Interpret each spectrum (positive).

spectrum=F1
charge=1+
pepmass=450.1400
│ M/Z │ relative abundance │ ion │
│ 257.0810 │ 100 │ C15H13O4+ │
│ 123.0440 │ 24 │ C7H7O2+ │
│ 163.0392 │ 12 │ C9H7O3+ │
│ 85.0285 │ 6 │ C4H5O2+ │
│ 141.0180 │ 4 │ C6H5O4+ │
-> Ion C21H24NO10+, likely [M+NH4]+ of C21H20O10; structure open. Likely class: Isoflavonoids. Confidence 0.99. RT 3.0 min.
Candidates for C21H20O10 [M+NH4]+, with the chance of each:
- O=C1c2ccc(O)cc2OCC1c1ccc(OC2OC(C(=O)O)C(O)C(O)C2O)cc1 (in silico), p=0.18
- Dihydrodaidzein 7-O-glucuronide, O=C1c2ccc(OC3OC(C(=O)O)C(O)C(O)C3O)cc2OCC1c1ccc(O)cc1, p=0.11
- other, p=0.71

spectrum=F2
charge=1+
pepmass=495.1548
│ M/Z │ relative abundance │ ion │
│ 188.0707 │ 100 │ C11H10NO2+ │
│ 179.0485 │ 95 │  │
│ 308.0906 │ 68 │  │
│ 162.0221 │ 59 │ C5H8NO3S+ │
│ 76.0218 │ 54 │ C2H6NS+ │
│ 233.0595 │ 26 │  │
│ 160.0758 │ 13 │ C10H10NO+ │
│ 116.0163 │ 10 │ C4H6NOS+ │
│ 144.0113 │ 10 │ C5H6NO2S+ │
│ 130.0500 │ 9 │ C5H8NO3+ │
│ 84.0445 │ 7 │ C4H6NO+ │
-> Ion C21H27N4O8S+, likely [M+H]+ of C21H26N4O8S; structure open. Likely class: Carboxylic acids and derivatives. Confidence 0.95. RT 3.0 min.

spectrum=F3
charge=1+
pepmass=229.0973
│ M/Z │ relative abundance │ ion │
│ 159.0918 │ 100 │ C10H11N2+ │
│ 187.0867 │ 71 │ C11H11N2O+ │
│ 201.1024 │ 68 │ C12H13N2O+ │
│ 170.0604 │ 26 │ C11H8NO+ │
│ 169.0758 │ 22 │ C11H9N2+ │
│ 229.0977 │ 13 │ precursor │
│ 183.0924 │ 11 │ C12H11N2+ │
│ 132.0810 │ 11 │ C9H10N+ │
│ 130.0656 │ 5 │ C9H8N+ │
│ 163.9408 │ 4 │  │
│ 160.0953 │ 4 │  │
│ 181.9512 │ 3 │  │
│ 188.0715 │ 3 │  │
│ 211.0870 │ 3 │  │
-> The ion is C13H13N2O2+. Confidence 1.00. RT 3.0 min.

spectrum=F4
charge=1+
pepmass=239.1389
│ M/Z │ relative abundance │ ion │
│ 134.0963 │ 100 │ C9H12N+ │
│ 197.1282 │ 25 │ C10H17N2O2+ │
│ 239.1397 │ 11 │ precursor │
│ 89.0597 │ 9 │  │
│ 130.0863 │ 6 │ C6H12NO2+ │
│ 84.0809 │ 6 │ C5H10N+ │
│ 133.0859 │ 3 │  │
│ 135.0999 │ 3 │  │
-> Ion formula probably C12H19N2O3+. Confidence 0.72. RT 3.0 min.

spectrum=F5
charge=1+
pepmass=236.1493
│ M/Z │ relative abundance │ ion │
│ 113.0597 │ 100 │ C6H9O2+ │
│ 190.1591 │ 16 │  │
│ 218.1543 │ 13 │  │
│ 213.9226 │ 5 │  │
-> Ion C10H22NO5+, likely [M+NH4]+ of C10H18O5; structure open. Confidence 0.99. RT 2.9 min.
Candidates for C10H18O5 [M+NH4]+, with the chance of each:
- 2-[2-(2-hydroxyethoxy)ethoxy]ethyl 2-methylprop-2-enoate, C=C(C)C(=O)OCCOCCOCCO, p=0.41
- O=C(OCCOCCOCCO)C1CC1 (in silico), p=0.08
- other, p=0.51
